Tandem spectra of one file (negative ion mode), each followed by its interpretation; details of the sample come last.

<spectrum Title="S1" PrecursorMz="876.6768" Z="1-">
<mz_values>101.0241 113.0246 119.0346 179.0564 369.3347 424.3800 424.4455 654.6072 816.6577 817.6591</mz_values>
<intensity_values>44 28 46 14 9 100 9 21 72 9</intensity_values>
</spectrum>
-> Ion C48H94NO12-, likely [M+CH3COO]- of C46H91NO10; structure open. Eluted at 978 s. CE 30.
Peaks: m/z 101.0241 C4H5O3-; m/z 113.0246 C5H5O3-; m/z 119.0346 C4H7O4-; m/z 179.0564 C6H11O6-; m/z 424.3800 C26H50NO3-; m/z 816.6577 C46H90NO10-

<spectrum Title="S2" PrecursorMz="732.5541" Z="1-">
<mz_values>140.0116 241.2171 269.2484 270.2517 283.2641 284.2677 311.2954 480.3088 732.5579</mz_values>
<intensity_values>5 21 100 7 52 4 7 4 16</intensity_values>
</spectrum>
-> Level 3: PE 17:0_18:0 | C40H80NO8P | [M-H]-. Eluted at 981 s. CE 30.
Peaks: m/z 140.0116 C2H7NO4P-; m/z 241.2171 C15H29O2-; m/z 269.2484 C17H33O2-; m/z 283.2641 C18H35O2-; m/z 311.2954 C20H39O2-; m/z 732.5579 C40H79NO8P- precursor

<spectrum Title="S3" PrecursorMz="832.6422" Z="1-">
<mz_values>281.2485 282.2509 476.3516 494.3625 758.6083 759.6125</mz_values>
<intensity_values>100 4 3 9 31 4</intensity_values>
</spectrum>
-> Ion C46H91NO9P-, likely [M+CH3COO]- of C44H88NO7P; structure open. Eluted at 982 s. CE 30.
Peaks: m/z 281.2485 C18H33O2-; m/z 494.3625 C25H53NO6P-; m/z 758.6083 C43H85NO7P-

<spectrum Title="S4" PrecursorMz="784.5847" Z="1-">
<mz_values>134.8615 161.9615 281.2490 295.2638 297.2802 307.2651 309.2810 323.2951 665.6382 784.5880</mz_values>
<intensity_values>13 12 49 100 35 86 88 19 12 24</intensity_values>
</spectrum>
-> Ion C44H83NO8P-, likely [M-H]- of C44H84NO8P; structure open. Eluted at 990 s. CE 30.
Peaks: m/z 281.2490 C18H33O2-; m/z 295.2638 C19H35O2-; m/z 297.2802 C19H37O2-; m/z 307.2651 C20H35O2-; m/z 323.2951 C21H39O2-; m/z 784.5880 C44H83NO8P- precursor

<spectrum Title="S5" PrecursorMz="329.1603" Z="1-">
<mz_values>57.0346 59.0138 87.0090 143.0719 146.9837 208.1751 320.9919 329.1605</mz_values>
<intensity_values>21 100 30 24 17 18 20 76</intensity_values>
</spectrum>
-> Composition C16H25O7-; not identified further. Eluted at 979 s. CE 30.
Peaks: m/z 57.0346 C3H5O-; m/z 59.0138 C2H3O2-; m/z 87.0090 C3H3O3-; m/z 143.0719 C7H11O3-; m/z 329.1605 C16H25O7- precursor

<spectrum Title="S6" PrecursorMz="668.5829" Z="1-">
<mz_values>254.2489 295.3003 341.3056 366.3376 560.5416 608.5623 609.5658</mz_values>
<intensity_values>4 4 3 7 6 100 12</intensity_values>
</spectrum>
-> Composition C40H78NO6-; not identified further. Eluted at 991 s. CE 30.
Peaks: m/z 254.2489 C16H32NO-; m/z 295.3003 C20H39O-; m/z 366.3376 C23H44NO2-; m/z 560.5416 C37H70NO2-; m/z 608.5623 C38H74NO4-

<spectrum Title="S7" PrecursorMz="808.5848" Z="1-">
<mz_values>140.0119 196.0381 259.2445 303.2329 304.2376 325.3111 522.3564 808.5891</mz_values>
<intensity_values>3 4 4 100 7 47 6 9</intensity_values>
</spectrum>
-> PE 20:4_21:0, C46H84NO8P, [M-H]-; phosphatidylethanolamine by its class-specific fragments. Eluted at 982 s. CE 30.
Peaks: m/z 303.2329 C20H31O2-; m/z 325.3111 C21H41O2-; m/z 522.3564 C26H53NO7P-; m/z 808.5891 C46H83NO8P- precursor

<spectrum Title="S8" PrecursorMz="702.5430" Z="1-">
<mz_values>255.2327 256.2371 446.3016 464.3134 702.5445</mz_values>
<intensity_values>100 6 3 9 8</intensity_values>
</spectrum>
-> Ion C39H77NO7P-, likely [M-H]- of C39H78NO7P; structure open. Eluted at 994 s. CE 30.
Peaks: m/z 255.2327 C16H31O2-; m/z 464.3134 C23H47NO6P-; m/z 702.5445 C39H77NO7P- precursor

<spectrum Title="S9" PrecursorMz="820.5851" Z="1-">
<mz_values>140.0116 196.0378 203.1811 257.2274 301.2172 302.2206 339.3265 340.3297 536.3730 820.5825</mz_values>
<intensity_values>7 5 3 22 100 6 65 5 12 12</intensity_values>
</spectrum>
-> PE 20:5_22:0, C47H84NO8P, [M-H]-; phosphatidylethanolamine by its class-specific fragments. Eluted at 990 s. CE 30.
Peaks: m/z 140.0116 C2H7NO4P-; m/z 196.0378 C5H11NO5P-; m/z 257.2274 C19H29-; m/z 301.2172 C20H29O2-; m/z 339.3265 C22H43O2-; m/z 536.3730 C27H55NO7P-; m/z 820.5825 C47H83NO8P- precursor

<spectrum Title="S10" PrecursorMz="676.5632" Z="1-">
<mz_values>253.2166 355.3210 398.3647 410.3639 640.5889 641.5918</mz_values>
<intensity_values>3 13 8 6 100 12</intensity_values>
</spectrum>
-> [M+Cl]- of Cer 39:0;O4, C39H79NO5. Eluted at 1000 s. CE 30.
Peaks: m/z 355.3210 C22H43O3-; m/z 398.3647 C24H48NO3-; m/z 640.5889 C39H78NO5-

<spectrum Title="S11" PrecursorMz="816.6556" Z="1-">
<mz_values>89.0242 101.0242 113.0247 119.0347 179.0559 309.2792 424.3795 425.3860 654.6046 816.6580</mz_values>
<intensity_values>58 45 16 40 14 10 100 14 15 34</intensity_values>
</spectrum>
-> [M-H]- of HexCer 40:0;O4, C46H91NO10. Eluted at 979 s. CE 30.
Peaks: m/z 89.0242 C3H5O3-; m/z 101.0242 C4H5O3-; m/z 113.0247 C5H5O3-; m/z 119.0347 C4H7O4-; m/z 179.0559 C6H11O6-; m/z 309.2792 C20H37O2-; m/z 424.3795 C26H50NO3-; m/z 654.6046 C40H80NO5-; m/z 816.6580 C46H90NO10- precursor

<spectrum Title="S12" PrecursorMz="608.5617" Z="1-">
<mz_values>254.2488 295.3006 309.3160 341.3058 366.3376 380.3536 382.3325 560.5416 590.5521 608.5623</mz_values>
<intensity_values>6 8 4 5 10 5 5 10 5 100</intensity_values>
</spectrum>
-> Composition C38H74NO4-; not identified further. Eluted at 996 s. CE 30.
Peaks: m/z 254.2488 C16H32NO-; m/z 295.3006 C20H39O-; m/z 309.3160 C21H41O-; m/z 341.3058 C21H41O3-; m/z 366.3376 C23H44NO2-; m/z 380.3536 C24H46NO2-; m/z 382.3325 C23H44NO3-; m/z 560.5416 C37H70NO2-; m/z 590.5521 C38H72NO3-; m/z 608.5623 C38H74NO4- precursor

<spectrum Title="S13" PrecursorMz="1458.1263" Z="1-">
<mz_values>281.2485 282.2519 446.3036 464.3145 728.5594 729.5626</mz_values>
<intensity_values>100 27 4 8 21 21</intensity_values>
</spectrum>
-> Composition C82H159N2O14P2-; not identified further. Class: Glycerophospholipids. This ion alone may not settle the call. Eluted at 993 s. CE 30.
Peaks: m/z 281.2485 C18H33O2-; m/z 464.3145 C23H47NO6P-

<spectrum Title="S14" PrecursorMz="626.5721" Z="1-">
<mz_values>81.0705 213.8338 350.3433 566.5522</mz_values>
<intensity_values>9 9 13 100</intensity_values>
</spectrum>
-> Composition C38H76NO5-; not identified further. Eluted at 983 s. CE 30.
Peaks: m/z 81.0705 C6H9-; m/z 350.3433 C23H44NO-; m/z 566.5522 C36H72NO3-

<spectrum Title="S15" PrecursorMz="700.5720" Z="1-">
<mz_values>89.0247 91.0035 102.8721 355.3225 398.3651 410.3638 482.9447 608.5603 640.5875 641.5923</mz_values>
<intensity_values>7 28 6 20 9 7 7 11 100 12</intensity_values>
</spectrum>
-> Ion formula probably C40H78NO8-. Eluted at 995 s. CE 30.
Peaks: m/z 89.0247 C3H5O3-; m/z 91.0035 C2H3O4-; m/z 355.3225 C22H43O3-; m/z 410.3638 C25H48NO3-; m/z 608.5603 C38H74NO4-

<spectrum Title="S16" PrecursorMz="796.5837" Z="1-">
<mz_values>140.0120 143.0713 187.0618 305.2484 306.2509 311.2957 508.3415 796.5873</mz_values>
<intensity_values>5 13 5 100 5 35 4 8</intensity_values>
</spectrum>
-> phosphatidylethanolamine; PE 20:0_20:3; C45H84NO8P; [M-H]-. Double-bond positions are not determined. Eluted at 995 s. CE 30.
Peaks: m/z 140.0120 C2H7NO4P-; m/z 143.0713 C7H11O3-; m/z 187.0618 C8H11O5-; m/z 305.2484 C20H33O2-; m/z 311.2957 C20H39O2-; m/z 796.5873 C45H83NO8P- precursor

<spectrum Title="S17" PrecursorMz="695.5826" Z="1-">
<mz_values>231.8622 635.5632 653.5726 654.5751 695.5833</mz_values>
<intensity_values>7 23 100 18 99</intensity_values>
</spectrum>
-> Composition C42H79O7-; not identified further. Eluted at 983 s. CE 30.
Peaks: m/z 635.5632 C40H75O5-; m/z 653.5726 C40H77O6-; m/z 695.5833 C42H79O7- precursor

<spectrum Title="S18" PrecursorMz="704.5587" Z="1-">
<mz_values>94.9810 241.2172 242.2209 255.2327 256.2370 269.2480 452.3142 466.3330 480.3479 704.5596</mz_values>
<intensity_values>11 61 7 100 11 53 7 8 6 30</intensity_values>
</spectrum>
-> Ion C39H79NO7P-, likely [M-H]- of C39H80NO7P; structure open. Eluted at 993 s. CE 30.
Peaks: m/z 241.2172 C15H29O2-; m/z 255.2327 C16H31O2-; m/z 269.2480 C17H33O2-; m/z 452.3142 C22H47NO6P-; m/z 704.5596 C39H79NO7P- precursor

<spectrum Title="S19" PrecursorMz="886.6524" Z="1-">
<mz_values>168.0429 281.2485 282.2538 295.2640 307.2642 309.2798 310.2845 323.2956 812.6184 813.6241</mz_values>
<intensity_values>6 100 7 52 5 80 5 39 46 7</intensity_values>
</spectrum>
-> PC 39:2, C47H90NO8P, [M+CH3COO]-; phosphatidylcholine by its class-specific fragments. Eluted at 984 s. CE 30.
Peaks: m/z 168.0429 C4H11NO4P-; m/z 281.2485 C18H33O2-; m/z 295.2640 C19H35O2-; m/z 307.2642 C20H35O2-; m/z 309.2798 C20H37O2-; m/z 323.2956 C21H39O2-; m/z 812.6184 C46H87NO8P-

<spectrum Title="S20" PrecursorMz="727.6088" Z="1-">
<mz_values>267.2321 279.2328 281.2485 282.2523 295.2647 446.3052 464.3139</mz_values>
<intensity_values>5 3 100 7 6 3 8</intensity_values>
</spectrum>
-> The ion is best explained as C43H83O8-. Eluted at 989 s. CE 30.
Peaks: m/z 267.2321 C17H31O2-; m/z 281.2485 C18H33O2-; m/z 295.2647 C19H35O2-

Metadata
Organism: Caenorhabditis elegans
Instrument: Thermo Orbitrap ID-X Tribrid
Method: negative mode lipidomics, C18
Time: day 1 adult
Material: whole worms (day 1 adults)
Medium: NGM plates with OP50, 51 mM NaCl
Genotype: wild type
This injection: sample source: C.Elegans tissue
Dataset: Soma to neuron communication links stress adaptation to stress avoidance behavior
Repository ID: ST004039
